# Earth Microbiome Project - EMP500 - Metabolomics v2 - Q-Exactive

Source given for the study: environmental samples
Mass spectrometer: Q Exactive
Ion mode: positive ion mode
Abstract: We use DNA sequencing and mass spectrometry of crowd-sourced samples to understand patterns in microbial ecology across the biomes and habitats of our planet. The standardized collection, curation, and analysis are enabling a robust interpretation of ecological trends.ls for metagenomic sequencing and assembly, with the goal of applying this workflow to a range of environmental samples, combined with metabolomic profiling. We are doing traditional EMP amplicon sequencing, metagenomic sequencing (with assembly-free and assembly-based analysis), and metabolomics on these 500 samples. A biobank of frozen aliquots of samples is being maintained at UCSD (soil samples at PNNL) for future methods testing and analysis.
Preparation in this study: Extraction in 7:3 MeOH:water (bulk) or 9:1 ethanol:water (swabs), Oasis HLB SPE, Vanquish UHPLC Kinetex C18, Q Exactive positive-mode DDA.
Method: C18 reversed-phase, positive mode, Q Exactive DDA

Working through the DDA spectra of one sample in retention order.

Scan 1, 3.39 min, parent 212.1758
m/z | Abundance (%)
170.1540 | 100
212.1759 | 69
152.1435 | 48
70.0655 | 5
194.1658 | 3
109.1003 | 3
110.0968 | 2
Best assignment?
C11H22N3O+; most likely C11H21N3O as [M+H]+. No structure assigned. Confidence 0.82.
Peak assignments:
- 70.0655 = C4H8N+
- 152.1435 = C10H18N+ (loss of CH4N2O)
- 170.1540 = C10H20NO+ (loss of CH2N2)
- 212.1759 = C11H22N3O+ (precursor)

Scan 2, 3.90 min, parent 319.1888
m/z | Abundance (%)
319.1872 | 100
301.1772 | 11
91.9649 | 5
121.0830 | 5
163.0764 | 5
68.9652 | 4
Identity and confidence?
No annotation.

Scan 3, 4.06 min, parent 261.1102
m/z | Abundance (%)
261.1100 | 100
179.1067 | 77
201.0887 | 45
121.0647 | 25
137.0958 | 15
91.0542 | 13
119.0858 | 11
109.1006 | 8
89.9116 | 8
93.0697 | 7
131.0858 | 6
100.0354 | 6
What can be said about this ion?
C13H18NaO4+; most likely C13H18O4 as [M+Na]+. No structure assigned. Confidence 0.90.
Peak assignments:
- 91.0542 = C7H7+
- 93.0697 = C7H9+
- 109.1006 = C8H13+
- 119.0858 = C9H11+
- 121.0647 = C8H9O+
- 131.0858 = C10H11+
- 137.0958 = C9H13O+
- 179.1067 = C11H15O2+ (loss of C2H3NaO2)
- 201.0887 = C11H14NaO2+ (loss of C2H4O2)
- 261.1100 = C13H18NaO4+ (precursor)

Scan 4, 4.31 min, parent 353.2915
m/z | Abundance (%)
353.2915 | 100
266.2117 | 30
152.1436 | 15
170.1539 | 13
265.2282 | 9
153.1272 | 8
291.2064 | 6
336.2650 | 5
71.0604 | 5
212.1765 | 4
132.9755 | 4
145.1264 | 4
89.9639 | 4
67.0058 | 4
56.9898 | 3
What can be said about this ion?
Composition C19H37N4O2+; not identified further. Confidence 0.90.
Peak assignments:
- 67.0058 = C3HNO+•
- 71.0604 = C3H7N2+
- 152.1436 = C10H18N+
- 153.1272 = C10H17O+
- 170.1539 = C10H20NO+
- 212.1765 = C11H22N3O+
- 265.2282 = C16H29N2O+ (loss of C3H8N2O)
- 266.2117 = C16H28NO2+ (loss of C3H9N3)
- 336.2650 = C19H34N3O2+ (loss of NH3)
- 353.2915 = C19H37N4O2+ (precursor)

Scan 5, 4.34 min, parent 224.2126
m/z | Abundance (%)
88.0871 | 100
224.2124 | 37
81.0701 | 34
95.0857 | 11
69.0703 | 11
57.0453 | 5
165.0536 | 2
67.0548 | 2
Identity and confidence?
C13H26N3+; most likely C13H25N3 as [M+H]+. No structure assigned. Confidence 0.92.
Peak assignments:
- 57.0453 = C2H5N2+
- 69.0703 = C5H9+
- 81.0701 = C6H9+
- 88.0871 = C3H10N3+
- 95.0857 = C7H11+
- 224.2124 = C13H26N3+ (precursor)

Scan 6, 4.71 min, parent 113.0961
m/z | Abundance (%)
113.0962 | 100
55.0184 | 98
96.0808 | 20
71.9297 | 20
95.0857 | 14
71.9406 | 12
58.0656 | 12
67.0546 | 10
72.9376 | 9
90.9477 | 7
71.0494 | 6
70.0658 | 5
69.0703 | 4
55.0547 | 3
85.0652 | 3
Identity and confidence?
C7H13O+; most likely C7H12O as [M+H]+. No structure assigned. Confidence 0.94.
Candidates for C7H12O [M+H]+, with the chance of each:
- 1-Hepten-3-one, C=CC(=O)CCCC 13%
- 2-methyl-2-prop-2-enylcyclopropan-1-ol, C=CCC1(C)CC1O 5%
- 6-methyl-1-oxaspiro[3.3]heptane, CC1CC2(CCO2)C1 5%
- other 77%
Peak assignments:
- 55.0184 = C3H3O+ (loss of C4H10)
- 67.0546 = C5H7+ (loss of C2H6O)
- 71.0494 = C4H7O+ (loss of C3H6)
- 95.0857 = C7H11+ (loss of H2O)
- 113.0962 = C7H13O+ (precursor)

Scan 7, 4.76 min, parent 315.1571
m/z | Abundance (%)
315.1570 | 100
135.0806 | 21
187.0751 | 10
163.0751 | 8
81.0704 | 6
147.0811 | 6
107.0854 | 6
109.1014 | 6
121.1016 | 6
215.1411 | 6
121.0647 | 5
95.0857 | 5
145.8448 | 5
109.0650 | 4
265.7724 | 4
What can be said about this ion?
Composition C17H24NaO4+; not identified further. Another ion of the same compound would help confirm this. Confidence 0.93.
Peak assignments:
- 81.0704 = C6H9+
- 95.0857 = C7H11+
- 107.0854 = C8H11+
- 109.0650 = C7H9O+
- 109.1014 = C8H13+
- 121.0647 = C8H9O+
- 121.1016 = C9H13+
- 135.0806 = C9H11O+
- 147.0811 = C10H11O+
- 163.0751 = C10H11O2+
- 187.0751 = C12H11O2+
- 215.1411 = C13H20NaO+
- 315.1570 = C17H24NaO4+ (precursor)

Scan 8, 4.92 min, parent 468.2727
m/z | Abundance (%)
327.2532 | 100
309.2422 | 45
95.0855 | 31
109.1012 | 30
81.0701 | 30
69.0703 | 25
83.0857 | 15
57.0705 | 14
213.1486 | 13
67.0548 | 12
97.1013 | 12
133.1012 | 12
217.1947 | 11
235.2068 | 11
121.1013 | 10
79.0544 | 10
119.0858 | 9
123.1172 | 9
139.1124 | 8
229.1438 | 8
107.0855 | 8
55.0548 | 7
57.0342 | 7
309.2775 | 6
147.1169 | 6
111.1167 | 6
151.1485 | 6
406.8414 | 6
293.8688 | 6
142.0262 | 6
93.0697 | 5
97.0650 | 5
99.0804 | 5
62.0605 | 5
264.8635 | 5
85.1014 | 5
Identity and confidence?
Composition C21H43NO8P+; not identified further. Class: Glycerophospholipids. Confidence 0.91.
Peak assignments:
- 55.0548 = C4H7+
- 57.0342 = C3H5O+
- 57.0705 = C4H9+
- 62.0605 = C2H8NO+
- 67.0548 = C5H7+
- 69.0703 = C5H9+
- 79.0544 = C6H7+
- 81.0701 = C6H9+
- 83.0857 = C6H11+
- 85.1014 = C6H13+
- 93.0697 = C7H9+
- 95.0855 = C7H11+
- 97.0650 = C6H9O+
- 97.1013 = C7H13+
- 99.0804 = C6H11O+
- 107.0855 = C8H11+
- 109.1012 = C8H13+
- 111.1167 = C8H15+
- 119.0858 = C9H11+
- 121.1013 = C9H13+
- 123.1172 = C9H15+
- 133.1012 = C10H13+
- 139.1124 = C9H15O+
- 142.0262 = C2H9NO4P+
- 147.1169 = C11H15+
- 151.1485 = C11H19+
- 213.1486 = C12H21O3+
- 217.1947 = C16H25+
- 229.1438 = C12H21O4+
- 235.2068 = C16H27O+
- 309.2422 = C19H33O3+
- 327.2532 = C19H35O4+

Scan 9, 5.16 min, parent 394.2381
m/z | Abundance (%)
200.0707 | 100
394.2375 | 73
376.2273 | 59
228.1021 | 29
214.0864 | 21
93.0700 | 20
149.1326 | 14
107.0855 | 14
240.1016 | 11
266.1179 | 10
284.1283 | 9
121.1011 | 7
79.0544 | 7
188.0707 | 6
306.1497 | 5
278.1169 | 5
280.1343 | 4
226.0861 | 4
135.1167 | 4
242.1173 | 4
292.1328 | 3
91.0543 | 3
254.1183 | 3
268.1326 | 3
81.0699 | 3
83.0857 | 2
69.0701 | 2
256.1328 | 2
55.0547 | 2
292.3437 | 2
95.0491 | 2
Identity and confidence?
Composition C25H32NO3+; not identified further. Confidence 1.00.
Peak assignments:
- 79.0544 = C6H7+
- 93.0700 = C7H9+
- 107.0855 = C8H11+
- 121.1011 = C9H13+
- 135.1167 = C10H15+
- 149.1326 = C11H17+
- 188.0707 = C11H10NO2+
- 200.0707 = C12H10NO2+
- 214.0864 = C13H12NO2+
- 226.0861 = C14H12NO2+
- 228.1021 = C14H14NO2+
- 240.1016 = C15H14NO2+
- 266.1179 = C17H16NO2+
- 278.1169 = C18H16NO2+
- 280.1343 = C18H18NO2+
- 284.1283 = C17H18NO3+
- 306.1497 = C20H20NO2+ (loss of C5H12O)
- 376.2273 = C25H30NO2+ (loss of H2O)
- 394.2375 = C25H32NO3+ (precursor)

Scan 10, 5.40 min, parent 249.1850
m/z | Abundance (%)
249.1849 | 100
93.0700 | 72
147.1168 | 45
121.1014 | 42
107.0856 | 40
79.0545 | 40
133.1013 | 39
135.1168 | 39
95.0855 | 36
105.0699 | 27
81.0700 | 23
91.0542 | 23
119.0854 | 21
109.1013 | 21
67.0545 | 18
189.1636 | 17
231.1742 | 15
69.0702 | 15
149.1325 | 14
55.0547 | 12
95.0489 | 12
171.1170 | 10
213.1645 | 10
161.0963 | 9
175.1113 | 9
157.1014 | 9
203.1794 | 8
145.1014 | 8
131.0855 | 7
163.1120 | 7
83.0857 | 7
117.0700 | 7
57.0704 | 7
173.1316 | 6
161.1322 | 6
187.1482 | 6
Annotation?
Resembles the [M+H-H2O]+ spectrum of FA 18:3;O (m/z 277.2162); the precursor differs by -C2H4. (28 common, 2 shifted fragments) That gives C16H25O2+. Treat the relationship as a lead only.
Peak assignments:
- 55.0547 = C4H7+
- 57.0704 = C4H9+
- 67.0545 = C5H7+
- 69.0702 = C5H9+
- 79.0545 = C6H7+
- 81.0700 = C6H9+
- 83.0857 = C6H11+
- 91.0542 = C7H7+
- 93.0700 = C7H9+
- 95.0489 = C6H7O+
- 95.0855 = C7H11+
- 105.0699 = C8H9+
- 107.0856 = C8H11+
- 109.1013 = C8H13+
- 117.0700 = C9H9+
- 119.0854 = C9H11+
- 121.1014 = C9H13+
- 131.0855 = C10H11+
- 133.1013 = C10H13+
- 135.1168 = C10H15+
- 145.1014 = C11H13+
- 147.1168 = C11H15+
- 149.1325 = C11H17+
- 161.0963 = C11H13O+ (loss of C5H12O)
- 161.1322 = C12H17+ (loss of C4H8O2)
- 171.1170 = C13H15+ (loss of C3H10O2)
- 173.1316 = C13H17+ (loss of C3H8O2)
- 175.1113 = C12H15O+ (loss of C4H10O)
- 249.1849 = C16H25O2+ (precursor)

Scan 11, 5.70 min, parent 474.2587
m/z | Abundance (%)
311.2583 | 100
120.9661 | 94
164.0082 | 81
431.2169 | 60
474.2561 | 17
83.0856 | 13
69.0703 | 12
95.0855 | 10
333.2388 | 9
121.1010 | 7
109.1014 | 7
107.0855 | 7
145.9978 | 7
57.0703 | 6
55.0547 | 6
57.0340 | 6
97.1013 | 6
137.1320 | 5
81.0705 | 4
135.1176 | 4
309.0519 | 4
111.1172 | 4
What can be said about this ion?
C21H42NNaO7P+; most likely C21H42NO7P as [M+Na]+. No structure assigned. Class: Glycerophospholipids. Confidence 0.99.
Peak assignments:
- 55.0547 = C4H7+
- 57.0340 = C3H5O+
- 57.0703 = C4H9+
- 69.0703 = C5H9+
- 81.0705 = C6H9+
- 83.0856 = C6H11+
- 95.0855 = C7H11+
- 97.1013 = C7H13+
- 107.0855 = C8H11+
- 109.1014 = C8H13+
- 121.1010 = C9H13+
- 135.1176 = C10H15+
- 137.1320 = C10H17+
- 145.9978 = C2H6NNaO3P+
- 164.0082 = C2H8NNaO4P+
- 311.2583 = C19H35O3+
- 431.2169 = C19H37NaO7P+ (loss of C2H5N)
- 474.2561 = C21H42NNaO7P+ (precursor)

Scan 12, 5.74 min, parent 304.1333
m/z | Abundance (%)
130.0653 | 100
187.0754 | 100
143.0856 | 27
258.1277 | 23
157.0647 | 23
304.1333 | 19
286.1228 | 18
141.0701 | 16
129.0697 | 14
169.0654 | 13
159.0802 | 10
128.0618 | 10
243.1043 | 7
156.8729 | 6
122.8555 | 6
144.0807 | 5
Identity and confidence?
Composition C20H18NO2+; not identified further. Class: Indoles and derivatives. Confidence 0.99.
Peak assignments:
- 129.0697 = C10H9+
- 130.0653 = C9H8N+
- 141.0701 = C11H9+
- 143.0856 = C11H11+
- 144.0807 = C10H10N+
- 157.0647 = C11H9O+
- 159.0802 = C11H11O+
- 169.0654 = C12H9O+
- 187.0754 = C12H11O2+
- 258.1277 = C19H16N+ (loss of CH2O2)
- 286.1228 = C20H16NO+ (loss of H2O)
- 304.1333 = C20H18NO2+ (precursor)

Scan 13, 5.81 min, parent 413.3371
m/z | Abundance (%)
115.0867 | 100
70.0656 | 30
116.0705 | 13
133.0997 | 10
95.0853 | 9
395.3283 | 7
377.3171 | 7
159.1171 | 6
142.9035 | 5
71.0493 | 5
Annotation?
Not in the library, but it fragments like FA 16:1 amide of ornithine offset by +44.0262 = +C2H4O. (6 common, 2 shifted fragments) That gives C23H44N2O4 ([M+H]+). The link is tentative.
Peak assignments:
- 70.0656 = C4H8N+
- 71.0493 = C4H7O+
- 95.0853 = C7H11+
- 115.0867 = C5H11N2O+
- 116.0705 = C5H10NO2+
- 159.1171 = C12H15+
- 377.3171 = C23H41N2O2+ (loss of 2 H2O)

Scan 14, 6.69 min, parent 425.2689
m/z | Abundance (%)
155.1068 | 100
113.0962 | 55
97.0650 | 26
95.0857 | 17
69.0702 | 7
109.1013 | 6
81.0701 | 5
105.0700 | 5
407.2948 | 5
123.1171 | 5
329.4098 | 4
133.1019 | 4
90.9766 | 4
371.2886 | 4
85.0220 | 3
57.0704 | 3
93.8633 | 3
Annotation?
Best ion formula, uncertain: C27H37O4+. Confidence 0.59.
Peak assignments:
- 69.0702 = C5H9+
- 81.0701 = C6H9+
- 95.0857 = C7H11+
- 97.0650 = C6H9O+
- 105.0700 = C8H9+
- 109.1013 = C8H13+
- 113.0962 = C7H13O+
- 123.1171 = C9H15+
- 155.1068 = C9H15O2+

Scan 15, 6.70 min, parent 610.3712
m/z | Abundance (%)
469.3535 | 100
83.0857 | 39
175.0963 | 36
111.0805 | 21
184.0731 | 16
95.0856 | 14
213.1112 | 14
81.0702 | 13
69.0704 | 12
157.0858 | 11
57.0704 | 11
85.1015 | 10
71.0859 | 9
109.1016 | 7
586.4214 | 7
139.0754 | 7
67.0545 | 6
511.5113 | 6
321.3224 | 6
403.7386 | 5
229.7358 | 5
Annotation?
Composition C29H57NO10P+; not identified further. Class: Glycerophospholipids. Confidence 1.00.
Peak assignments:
- 57.0704 = C4H9+
- 67.0545 = C5H7+
- 69.0704 = C5H9+
- 71.0859 = C5H11+
- 81.0702 = C6H9+
- 83.0857 = C6H11+
- 85.1015 = C6H13+
- 95.0856 = C7H11+
- 109.1016 = C8H13+
- 111.0805 = C7H11O+
- 139.0754 = C8H11O2+
- 157.0858 = C8H13O3+
- 175.0963 = C8H15O4+
- 184.0731 = C5H15NO4P+
- 469.3535 = C27H49O6+

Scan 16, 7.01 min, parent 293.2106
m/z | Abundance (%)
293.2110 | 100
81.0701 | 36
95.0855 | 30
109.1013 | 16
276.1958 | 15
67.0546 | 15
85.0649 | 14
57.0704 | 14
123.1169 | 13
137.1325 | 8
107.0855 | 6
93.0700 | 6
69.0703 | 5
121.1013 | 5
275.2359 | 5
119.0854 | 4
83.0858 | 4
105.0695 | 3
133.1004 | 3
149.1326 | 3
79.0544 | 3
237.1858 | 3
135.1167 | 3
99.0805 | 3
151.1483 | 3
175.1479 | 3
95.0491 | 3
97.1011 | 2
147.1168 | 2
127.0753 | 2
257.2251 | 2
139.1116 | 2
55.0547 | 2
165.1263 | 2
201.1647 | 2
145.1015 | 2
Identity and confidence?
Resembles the [M+H-H2O]+ spectrum of FA 18:2;O (m/z 279.2319); the precursor differs by +O -H2. (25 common, 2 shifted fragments) Ion formula C18H29O3+. Likely change: CH2 oxidized to a carbonyl. The link is tentative.
Peak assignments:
- 55.0547 = C4H7+
- 57.0704 = C4H9+
- 67.0546 = C5H7+
- 69.0703 = C5H9+
- 79.0544 = C6H7+
- 81.0701 = C6H9+
- 83.0858 = C6H11+
- 85.0649 = C5H9O+
- 93.0700 = C7H9+
- 95.0491 = C6H7O+
- 95.0855 = C7H11+
- 97.1011 = C7H13+
- 99.0805 = C6H11O+
- 105.0695 = C8H9+
- 107.0855 = C8H11+
- 109.1013 = C8H13+
- 119.0854 = C9H11+
- 121.1013 = C9H13+
- 123.1169 = C9H15+
- 127.0753 = C7H11O2+
- 133.1004 = C10H13+
- 135.1167 = C10H15+
- 137.1325 = C10H17+
- 145.1015 = C11H13+
- 147.1168 = C11H15+
- 149.1326 = C11H17+
- 151.1483 = C11H19+
- 293.2110 = C18H29O3+ (precursor)

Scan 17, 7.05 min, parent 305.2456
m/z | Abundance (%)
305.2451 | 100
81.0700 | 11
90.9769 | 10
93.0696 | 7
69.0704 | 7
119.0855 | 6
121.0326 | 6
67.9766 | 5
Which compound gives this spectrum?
Composition C18H34NaO2+; not identified further. Another ion of the same compound would help confirm this. Confidence 0.94.
Peak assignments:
- 69.0704 = C5H9+
- 81.0700 = C6H9+
- 93.0696 = C7H9+
- 119.0855 = C9H11+
- 305.2451 = C18H34NaO2+ (precursor)

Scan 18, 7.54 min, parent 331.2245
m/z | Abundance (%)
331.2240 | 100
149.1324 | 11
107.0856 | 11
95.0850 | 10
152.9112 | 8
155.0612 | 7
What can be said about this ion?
Composition C19H32NaO3+; not identified further. Another ion of the same compound would help confirm this. Confidence 0.97.
Peak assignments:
- 95.0850 = C7H11+
- 107.0856 = C8H11+
- 149.1324 = C11H17+
- 331.2240 = C19H32NaO3+ (precursor)
